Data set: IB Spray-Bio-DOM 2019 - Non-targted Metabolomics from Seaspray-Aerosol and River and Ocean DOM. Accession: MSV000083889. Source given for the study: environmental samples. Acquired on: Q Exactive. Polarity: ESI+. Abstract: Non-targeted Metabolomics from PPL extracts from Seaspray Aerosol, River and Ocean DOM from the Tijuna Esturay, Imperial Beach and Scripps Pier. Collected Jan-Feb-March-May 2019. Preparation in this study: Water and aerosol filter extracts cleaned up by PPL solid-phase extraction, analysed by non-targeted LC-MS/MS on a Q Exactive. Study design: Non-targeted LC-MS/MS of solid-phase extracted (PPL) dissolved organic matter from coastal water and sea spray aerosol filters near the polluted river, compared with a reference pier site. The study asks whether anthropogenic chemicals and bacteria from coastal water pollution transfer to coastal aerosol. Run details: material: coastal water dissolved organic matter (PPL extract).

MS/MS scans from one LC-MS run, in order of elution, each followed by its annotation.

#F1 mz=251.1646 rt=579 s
81.0702 (35) C6H9+ loss of C9H14O3; 93.0701 (32) C7H9+ loss of C8H14O3
95.0857 (44) C7H11+ loss of C8H12O3; 107.0857 (45) C8H11+ loss of C7H12O3
121.1013 (38) C9H13+ loss of C6H10O3; 149.1327 (64) C11H17+ loss of C4H6O3
159.1171 (46) C12H15+ loss of C3H8O3; 163.1484 (34) C12H19+ loss of C3H4O3
173.1328 (70) C13H17+ loss of C2H6O3; 177.1276 (36) C12H17O+ loss of C3H6O2
191.1433 (87) C13H19O+ loss of C2H4O2; 219.1384 (100) C14H19O2+ loss of CH4O
233.1542 (39) C15H21O2+ loss of H2O; 251.1650 (60) C15H23O3+ (precursor)
Assignment: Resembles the [M+H]+ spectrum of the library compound (CC(C(=O)O)=C1CCC2(C)CCC(=O)C(C)C2C1=O, m/z 265.1434); the precursor differs by +H2 -O. Formula C15H22O3, [M+H]+. The link is tentative.

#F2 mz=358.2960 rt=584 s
81.0702 (12) C6H9+; 88.0759 (65) C4H10NO+
95.0858 (14) C7H11+; 106.0865 (100) C4H12NO2+
107.0857 (8) C8H11+; 109.1014 (12) C8H13+
121.0651 (15) C8H9O+; 138.9948 (14)
149.0965 (46) C10H13O+; 291.1960 (11)
297.2433 (14) C18H33O3+ loss of C2H7NO; 340.1949 (10)
340.2332 (10); 340.2856 (24) C20H38NO3+ loss of H2O
Assignment: Composition C20H40NO4+; not identified further. Likely class: Fatty Acyls.

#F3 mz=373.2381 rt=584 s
95.0858 (13) C7H11+; 119.0858 (14) C9H11+
121.0650 (48) C8H9O+; 121.1014 (21) C9H13+
147.0808 (100) C10H11O+; 147.1171 (18) C11H15+
161.0965 (12) C11H13O+; 163.1121 (18) C11H15O+
173.0965 (65) C12H13O+; 187.1121 (12) C13H15O+ loss of C10H18O3
195.1381 (14) C12H19O2+ loss of C11H14O2; 221.1540 (15) C14H21O2+ loss of C9H12O2
305.1882 (12); 323.2013 (13) C22H27O2+ loss of CH6O2
Assignment: Composition C23H33O4+; not identified further. Likely class: Steroids and steroid derivatives.

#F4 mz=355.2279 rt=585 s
81.0702 (28) C6H9+; 95.0857 (33) C7H11+
107.0858 (28) C8H11+; 109.1014 (24) C8H13+
119.0857 (23) C9H11+; 121.0650 (35) C8H9O+
121.1014 (35) C9H13+; 135.1171 (23) C10H15+
147.0807 (100) C10H11O+; 147.1170 (22) C11H15+
163.1121 (23) C11H15O+ loss of C12H16O2; 173.0964 (52) C12H13O+ loss of C11H18O2
337.2200 (42); 355.2295 (50) C23H31O3+ (precursor)
Assignment: Composition C23H31O3+; not identified further. Likely class: Steroids and steroid derivatives.

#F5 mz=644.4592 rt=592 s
87.0443 (14) C4H7O2+; 89.0599 (15) C4H9O2+
115.0756 (5) C6H11O2+; 117.0549 (5) C5H9O3+
117.0913 (20) C6H13O2+; 129.0913 (16) C7H13O2+
131.0706 (17) C6H11O3+; 133.0863 (11)
145.0863 (100) C7H13O3+; 163.1484 (7) C12H19+
175.1333 (7) C9H19O3+; 181.1590 (5) C12H21O+
213.1852 (3); 225.1855 (4)
Assignment: Likely formula C31H62O12 ([M+NH4]+, ion C31H66NO12+).

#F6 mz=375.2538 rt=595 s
81.0702 (78) C6H9+; 93.0701 (64) C7H9+
95.0858 (100) C7H11+; 107.0858 (78) C8H11+
109.1014 (70) C8H13+; 119.0858 (64) C9H11+
121.1015 (74) C9H13+; 133.1015 (63)
145.1016 (54) C11H13+; 147.1173 (55) C11H15+
159.1174 (57) C12H15+; 325.2173 (59)
343.1816 (55); 357.2429 (49) C23H33O3+ loss of H2O
Assignment: Level 3: related to the [M+H-2H2O]+ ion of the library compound, CC1CCC2(CO)C(C(=O)O)=CCCC2C1(C)CCC(CO)CCO, with +C3H4O (+56.0262 Da). That gives C23H35O4+. Treat the relationship as a lead only.

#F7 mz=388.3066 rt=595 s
88.0760 (14) C4H10NO+; 106.0865 (15) C4H12NO2+
130.0866 (100) C6H12NO2+; 158.1179 (10) C8H16NO2+
202.1078 (6) C9H16NO4+ loss of C12H26O; 230.1393 (6) C11H20NO4+ loss of C10H22O
289.1804 (2); 314.2698 (4)
321.2072 (2); 370.2954 (10) C21H40NO4+ loss of H2O
388.3070 (63) C21H42NO5+ (precursor)
Assignment: Tentative composition C21H42NO5+.

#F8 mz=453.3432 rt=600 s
81.0702 (4) C6H9+; 85.1015 (21) C6H13+
87.0444 (4) C4H7O2+; 89.0600 (100) C4H9O2+
93.0702 (3); 95.0857 (5) C7H11+
107.0858 (4); 109.1015 (4) C8H13+
117.0913 (4); 119.0858 (4)
121.1015 (4); 133.0863 (45)
177.1127 (10) C8H17O4+; 371.1631 (4)
Assignment: Tentative composition C23H49O8+.
Chance of each structure for C23H48O8 [M+H]+: CCCCCCCCCOCCOCCOCCOCCOCCOCCOCCO, p=37% | not listed, p=63%

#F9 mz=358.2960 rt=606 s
88.0759 (5) C4H10NO+; 130.0865 (83) C6H12NO2+
284.2589 (100) C17H34NO2+ loss of C3H6O2; 358.2965 (72) C20H40NO4+ (precursor)
Assignment: Composition C20H40NO4+; not identified further.

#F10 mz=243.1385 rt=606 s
81.0702 (7) C6H9+ loss of C10H10O2; 95.0857 (10) C7H11+ loss of C9H8O2
109.1014 (8) C8H13+ loss of C8H6O2; 133.1013 (18)
147.1170 (17) C11H15+ loss of C5H4O2; 165.1277 (7)
175.1122 (8) C12H15O+ loss of C4H4O; 175.1484 (6)
183.1171 (8) C14H15+ loss of C2H4O2; 197.1328 (33) C15H17+ loss of CH2O2
207.1379 (7); 210.1043 (7)
225.1279 (100) C16H17O+ loss of H2O; 243.1385 (90) C16H19O2+ (precursor)
Assignment: Composition C16H19O2+; not identified further.

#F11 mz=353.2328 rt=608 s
81.0702 (60) C6H9+; 89.0599 (52)
95.0857 (73) C7H11+; 107.0857 (52) C8H11+
109.1014 (54) C8H13+; 119.0857 (44) C9H11+
121.1013 (55) C9H13+; 133.1014 (46)
172.1698 (44); 182.0451 (78)
253.1592 (47) C18H21O+ loss of C2H12O4; 271.1700 (100) C18H23O2+ loss of C2H10O3
303.1960 (49) C19H27O3+ loss of CH6O2; 321.2050 (76)
Assignment: Likely formula C20H32O5 ([M+H]+, ion C20H33O5+).
Chance of each structure for C20H32O5 [M+H]+: COC(=O)CCC(C)C1CCC2C(CCC(=O)OC)C(=O)CCC12C (in silico), p=12% | COC(=O)CC1CCC2C(CCC3(C)C(O)CCC23)C1CC(=O)OC, p=11% | COC(=O)CC1CCC2C3CCC(O)CC3CCC2C1CC(=O)OC, p=5% | COCC1C(=O)OC1CCCCC(C)CC(C)=CC(C)=CC(=O)OC, p=4% | CC=CC=CCCCCCCCC1(OC)C=CC(CC(=O)OC)OO1, p=3% | not listed, p=65%

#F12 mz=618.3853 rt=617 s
87.0443 (6) C4H7O2+; 89.0599 (15) C4H9O2+
97.0650 (16) C6H9O+; 97.1013 (11) C7H13+
111.1170 (16) C8H15+; 117.0548 (100) C5H9O3+
121.0651 (9) C8H9O+; 121.1014 (10) C9H13+
133.0861 (9); 139.1120 (46) C9H15O+
161.0813 (10) C7H13O4+; 171.1383 (42) C10H19O2+
569.3331 (26) C30H49O10+ loss of CH7NO; 618.3878 (12) C31H56NO11+ (precursor)
Assignment: Likely formula C31H52O11 ([M+NH4]+, ion C31H56NO11+).

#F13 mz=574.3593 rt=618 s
89.0599 (23) C4H9O2+; 97.0650 (16) C6H9O+
97.1013 (16) C7H13+; 111.1170 (22) C8H15+
117.0548 (100) C5H9O3+; 121.0650 (13) C8H9O+
121.1013 (12) C9H13+; 133.0861 (13)
139.1120 (52) C9H15O+; 161.0813 (8) C7H13O4+
165.0913 (8) C10H13O2+; 171.1383 (52) C10H19O2+
525.3066 (31) C28H45O9+ loss of CH7NO; 574.3621 (16) C29H52NO10+ (precursor)
Assignment: Likely formula C29H48O10 ([M+NH4]+, ion C29H52NO10+).

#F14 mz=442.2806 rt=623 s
81.0702 (7) C6H9+; 93.0700 (5) C7H9+
95.0857 (7) C7H11+; 97.0650 (22) C6H9O+
97.1013 (23) C7H13+; 111.1170 (30) C8H15+
117.0548 (42) C5H9O3+; 121.0650 (5) C8H9O+
121.1014 (17) C9H13+; 139.1120 (82) C9H15O+
149.0964 (6) C10H13O+; 171.1383 (100) C10H19O2+
255.1230 (15) C13H19O5+ loss of C10H21NO2; 393.2278 (35) C22H33O6+ loss of CH7NO
Assignment: Likely formula C23H36O7 ([M+NH4]+, ion C23H40NO7+).

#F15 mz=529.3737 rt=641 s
85.1014 (23) C6H13+; 87.0443 (11) C4H7O2+
89.0599 (100); 121.0650 (45) C8H9O+
133.0861 (57); 135.0806 (7) C9H11O+
147.0807 (13) C10H11O+; 149.0964 (9) C10H13O+
165.0913 (24) C10H13O2+; 177.1127 (12)
209.1175 (9) C12H17O3+; 247.2061 (27) C17H27O+
291.2324 (29) C19H31O2+; 529.3809 (8)
Assignment: Composition C29H53O8+; not identified further.

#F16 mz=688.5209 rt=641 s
83.0858 (9) C6H11+; 85.1014 (11) C6H13+
87.0442 (15) C4H7O2+; 89.0599 (100) C4H9O2+
97.1013 (13) C7H13+; 101.0963 (10) C6H13O+
111.1170 (10) C8H15+; 113.1326 (24) C8H17+
117.0912 (52) C6H13O2+; 133.0861 (74)
171.1745 (12) C11H23O+; 177.1124 (23) C8H17O4+
229.2170 (12) C14H29O2+; 327.2018 (15) C14H31O8+
Assignment: Likely formula C34H70O12 ([M+NH4]+, ion C34H74NO12+). Likely class: Organooxygen compounds.
Chance of each structure for C34H70O12 [M+NH4]+: CCCCCCCCOCC(C)OCC(C)OCC(C)OCC(C)OCCOCCOCCOCCOCCOCCOCCO (in silico), p=17% | not listed, p=83%

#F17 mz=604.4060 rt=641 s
87.0442 (11) C4H7O2+; 89.0599 (7) C4H9O2+
117.0548 (100) C5H9O3+; 121.0650 (11) C8H9O+
133.0862 (4); 145.0863 (4) C7H13O3+
147.0807 (7) C10H11O+; 161.0812 (11) C7H13O4+
165.0913 (8) C10H13O2+; 209.1173 (3)
233.1906 (13) C16H25O+; 277.2167 (19) C18H29O2+
321.2426 (4); 604.4109 (23) C31H58NO10+ (precursor)
Assignment: Likely formula C31H54O10 ([M+NH4]+, ion C31H58NO10+). Likely class: Benzene and substituted derivatives.
Chance of each structure for C31H54O10 [M+NH4]+: COC(=O)COCCOCCOCCOCCOCCOCCOCCOc1ccc(C(C)(C)CC(C)(C)C)cc1 (in silico), p=17% | CCCCCCCCc1ccc(OCCOCCOCCOCCOCCOCCOCCOCC(=O)OC)cc1, p=10% | not listed, p=73%

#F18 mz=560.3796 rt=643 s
87.0443 (9) C4H7O2+; 89.0599 (5) C4H9O2+
117.0548 (100) C5H9O3+; 121.0650 (12) C8H9O+
131.0705 (4) C6H11O3+; 133.0862 (4)
147.0806 (7) C10H11O+; 161.0812 (11) C7H13O4+
165.0914 (9) C10H13O2+; 209.1174 (4)
233.1904 (12) C16H25O+; 277.2168 (17) C18H29O2+
321.2427 (4); 560.3832 (20) C29H54NO9+ (precursor)
Assignment: Likely formula C29H50O9 ([M+NH4]+, ion C29H54NO9+). Likely class: Benzene and substituted derivatives.
Chance of each structure for C29H50O9 [M+NH4]+: COC(=O)COCCOCCOCCOCCOCCOCCOc1ccc(C(C)(C)CC(C)(C)C)cc1 (in silico), p=22% | CCCCCCCCc1ccc(OCCOCCOCCOCCOCCOCCOCC(=O)OC)cc1, p=4% | not listed, p=74%

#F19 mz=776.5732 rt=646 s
85.1014 (15) C6H13+; 87.0443 (13) C4H7O2+
89.0599 (100) C4H9O2+; 97.1014 (4)
107.0705 (3); 111.1171 (2)
117.0912 (11) C6H13O2+; 131.0705 (4)
133.0862 (50); 177.1125 (17) C8H17O4+
221.1385 (3); 257.2480 (5) C16H33O2+
301.2739 (3); 776.5668 (5) C38H82NO14+ (precursor)
Assignment: Likely formula C38H78O14 ([M+NH4]+, ion C38H82NO14+). Likely class: Organooxygen compounds.
Chance of each structure for C38H78O14 [M+NH4]+: CCCCCCCCCCCCOCCOCCOCCOCCOCCOCCOCCOCCOCCOCCOCCOCCOCCO, p=30% | not listed, p=70%

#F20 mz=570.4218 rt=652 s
85.1014 (28) C6H13+; 87.0443 (6) C4H7O2+
89.0599 (100) C4H9O2+; 97.1014 (5) C7H13+
99.1170 (5) C7H15+; 111.1170 (4) C8H15+
113.1326 (7) C8H17+; 117.0548 (33) C5H9O3+
117.0912 (12) C6H13O2+; 133.0862 (68)
161.0812 (5) C7H13O4+; 177.1124 (23) C8H17O4+
371.2282 (9) C16H35O9+ loss of C12H25NO; 553.4321 (10)
Assignment: Likely formula C28H56O10 ([M+NH4]+, ion C28H60NO10+). Likely class: Carboxylic acids and derivatives.

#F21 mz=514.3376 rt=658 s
85.1014 (12) C6H13+; 95.0857 (2)
117.0548 (100) C5H9O3+; 119.0857 (2)
147.0807 (21) C10H11O+; 161.0812 (8) C7H13O4+
177.0914 (3); 237.1125 (17) C13H17O4+
273.2217 (5) C19H29O+; 363.2538 (16) C22H35O4+ loss of C5H13NO4
Assignment: Likely formula C27H44O8 ([M+NH4]+, ion C27H48NO8+).

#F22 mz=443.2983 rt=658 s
85.1014 (9) C6H13+; 86.1047 (3)
87.0442 (8) C4H7O2+; 117.0547 (100) C5H9O3+
118.0580 (26); 121.0648 (10) C8H9O+
122.0682 (4); 135.0806 (2)
165.0912 (9) C10H13O2+; 166.0946 (6)
248.2093 (3); 292.2355 (6)
299.1493 (6); 300.1526 (10)
Assignment: Likely formula C22H44O7 ([M+Na]+, ion C22H44NaO7+). Another ion of the same compound would help confirm this.

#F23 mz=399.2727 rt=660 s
85.1014 (15) C6H13+; 86.1047 (5)
117.0548 (100) C5H9O3+; 118.0581 (29)
121.0650 (6) C8H9O+; 133.0651 (5) C9H9O+
134.0683 (3); 149.0964 (8) C10H13O+
150.0997 (7); 177.0913 (8) C11H13O2+
178.0946 (7); 255.1231 (19)
256.1265 (25); 399.2720 (47) C20H40NaO6+ (precursor)
Assignment: Likely formula C20H40O6 ([M+Na]+, ion C20H40NaO6+). Likely class: Carboxylic acids and derivatives. Another ion of the same compound would help confirm this.

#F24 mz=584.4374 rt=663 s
85.1014 (25) C6H13+; 87.0443 (7) C4H7O2+
89.0599 (64) C4H9O2+; 97.1014 (9) C7H13+
113.1327 (15) C8H17+; 117.0549 (100) C5H9O3+
117.0912 (29) C6H13O2+; 133.0862 (40)
161.0813 (8) C7H13O4+; 171.1746 (7) C11H23O+
177.1125 (13) C8H17O4+; 223.1181 (7) C9H19O6+
229.2167 (9) C14H29O2+; 584.4391 (11) C29H62NO10+ (precursor)
Assignment: Likely formula C29H58O10 ([M+NH4]+, ion C29H62NO10+).
Chance of each structure for C29H58O10 [M+NH4]+: CCCCCCCCCCCCOCCOCCOCCOCCOCCOCCOCCOCC(=O)OC, p=18% | CCCCCCCCCCOCCOCCOCCOCCOCCOCCOCCOCCC(=O)OCC, p=14% | not listed, p=68%

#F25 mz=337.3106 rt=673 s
81.0702 (9) C6H9+; 83.0858 (6) C6H11+
95.0857 (16) C7H11+; 97.1014 (60) C7H13+
109.1014 (17) C8H13+; 111.1170 (5) C8H15+
123.1170 (10) C9H15+; 125.1327 (9) C9H17+
137.1328 (100) C10H17+; 141.1276 (29) C9H17O+ loss of C13H24O
151.1484 (6) C11H19+ loss of C11H22O2; 155.1434 (10) C10H19O+ loss of C12H22O
165.1641 (7) C12H21+ loss of C10H20O2; 337.3105 (78) C22H41O2+ (precursor)
Assignment: Composition C22H41O2+; not identified further.

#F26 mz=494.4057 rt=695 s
81.0703 (14) C6H9+; 85.1015 (60) C6H13+
87.0443 (63) C4H7O2+; 89.0600 (100)
95.0857 (16) C7H11+; 103.0392 (37) C4H7O3+
103.0756 (53) C5H11O2+; 107.0705 (13) C4H11O3+
109.1013 (13) C8H13+; 117.0549 (13) C5H9O3+
133.0862 (64); 159.1021 (88) C8H15O3+
203.1280 (16) C10H19O4+; 309.1917 (26) C14H29O7+ loss of C12H27N
Assignment: Likely formula C26H52O7 ([M+NH4]+, ion C26H56NO7+).

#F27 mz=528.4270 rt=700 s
81.0702 (100) C6H9+; 85.1014 (59) C6H13+
93.0701 (47) C7H9+; 95.0857 (92) C7H11+
107.0857 (49) C8H11+; 109.1014 (69) C8H13+
113.0961 (48) C7H13O+; 119.0857 (44) C9H11+
121.1013 (50) C9H13+; 123.1172 (46) C9H15+
133.1013 (62); 189.1643 (59) C14H21+
411.3254 (43) C28H43O2+ loss of C2H15NO4; 493.3903 (88) C30H53O5+ loss of H2O + NH3
Assignment: Composition C30H58NO6+; not identified further.

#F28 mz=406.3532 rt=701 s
85.1014 (64) C6H13+; 87.0443 (64) C4H7O2+
89.0599 (51); 95.0859 (22) C7H11+
103.0392 (71) C4H7O3+; 103.0756 (43) C5H11O2+
107.0706 (19) C4H11O3+; 117.0547 (100) C5H9O3+
131.1069 (16) C7H15O2+; 133.0858 (27)
159.1021 (52) C8H15O3+; 179.0915 (30) C7H15O5+
203.1280 (50) C10H19O4+; 365.2888 (18)
Assignment: Tentative composition C22H48NO5+.

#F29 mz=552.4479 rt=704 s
81.0703 (5) C6H9+; 85.1014 (8) C6H13+
87.0443 (18) C4H7O2+; 89.0599 (31)
95.0856 (5) C7H11+; 97.0649 (5) C6H9O+
103.0392 (12) C4H7O3+; 103.0755 (5) C5H11O2+
109.1015 (7) C8H13+; 121.1013 (5) C9H13+
131.0706 (5) C6H11O3+; 133.0862 (22)
159.1019 (100) C8H15O3+; 353.2167 (8) C16H33O8+ loss of C13H29N
Assignment: Likely formula C29H58O8 ([M+NH4]+, ion C29H62NO8+).

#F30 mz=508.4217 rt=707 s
85.1014 (9) C6H13+; 87.0443 (20) C4H7O2+
89.0599 (38); 103.0391 (13) C4H7O3+
103.0755 (10) C5H11O2+; 109.1013 (4)
121.0861 (5) C5H13O3+; 131.0704 (5) C6H11O3+
133.0861 (16); 159.1019 (100) C8H15O3+
177.1125 (13); 207.1229 (6) C9H19O5+
283.2637 (72); 309.1911 (10) C14H29O7+ loss of C13H29N
Assignment: Likely formula C27H54O7 ([M+NH4]+, ion C27H58NO7+).

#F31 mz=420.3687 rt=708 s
85.1014 (20) C6H13+; 87.0443 (28) C4H7O2+
89.0599 (30); 95.0857 (11) C7H11+
103.0392 (47) C4H7O3+; 103.0755 (100) C5H11O2+
107.0705 (15) C4H11O3+; 119.0704 (15) C5H11O3+
133.0858 (10); 147.0653 (12) C6H11O4+
159.1021 (19) C8H15O3+; 221.1383 (19)
269.2479 (33); 283.2641 (16)
Assignment: Likely formula C23H46O5 ([M+NH4]+, ion C23H50NO5+).

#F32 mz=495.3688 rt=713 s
81.0702 (39) C6H9+; 95.0857 (50) C7H11+
109.1014 (34) C8H13+; 121.1014 (27) C9H13+
303.2689 (65) C21H35O+ loss of C8H16O5; 361.2752 (28) C23H37O3+ loss of C6H14O3
363.2904 (100) C23H39O3+ loss of C6H12O3; 367.3002 (24) C26H39O+ loss of C3H12O5
385.3114 (23) C26H41O2+ loss of C3H10O4; 399.3259 (38) C27H43O2+ loss of C2H8O4
427.3209 (28) C28H43O3+ loss of CH8O3; 445.3310 (36) C28H45O4+ loss of CH6O2
477.3595 (40) C29H49O5+ loss of H2O; 495.3711 (26) C29H51O6+ (precursor)
Assignment: Composition C29H51O6+; not identified further.

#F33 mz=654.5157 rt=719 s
81.0702 (13) C6H9+; 87.0443 (8) C4H7O2+
89.0599 (16); 93.0703 (8) C7H9+
95.0858 (13) C7H11+; 107.0857 (10) C8H11+
109.1014 (11) C8H13+; 121.1014 (9) C9H13+
133.0866 (8); 135.1171 (8) C10H15+
137.0966 (7) C9H13O+; 159.1020 (9) C8H15O3+
236.1509 (8); 311.2952 (100) C20H39O2+
Assignment: Likely formula C34H68O10 ([M+NH4]+, ion C34H72NO10+).
Chance of each structure for C34H68O10 [M+NH4]+: CCCCCCCCCCCCCCCCCC(=O)OCCOCCOCCOCCOCCOCCOCCOCCO, p=49% | not listed, p=51%
